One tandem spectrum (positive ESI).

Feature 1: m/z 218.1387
x:84.960 | int:6
x:100.076 | int:8 | assignment:C5H10NO+
x:111.044 | int:5 | assignment:C6H7O2+
x:114.092 | int:35 | assignment:C6H12NO+
x:115.096 | int:4
x:155.070 | int:9
x:173.083 | int:7
x:174.112 | int:34 | assignment:C8H16NO3+ (C2H4O lost)
x:195.888 | int:5
x:218.139 | int:100 | assignment:C10H20NO4+ (precursor)
Interpretation: Ion formula C10H20NO4+; adduct and structure open. Eluted at 21 s.

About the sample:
Organism: Homo sapiens
Instrument: Q Exactive
Study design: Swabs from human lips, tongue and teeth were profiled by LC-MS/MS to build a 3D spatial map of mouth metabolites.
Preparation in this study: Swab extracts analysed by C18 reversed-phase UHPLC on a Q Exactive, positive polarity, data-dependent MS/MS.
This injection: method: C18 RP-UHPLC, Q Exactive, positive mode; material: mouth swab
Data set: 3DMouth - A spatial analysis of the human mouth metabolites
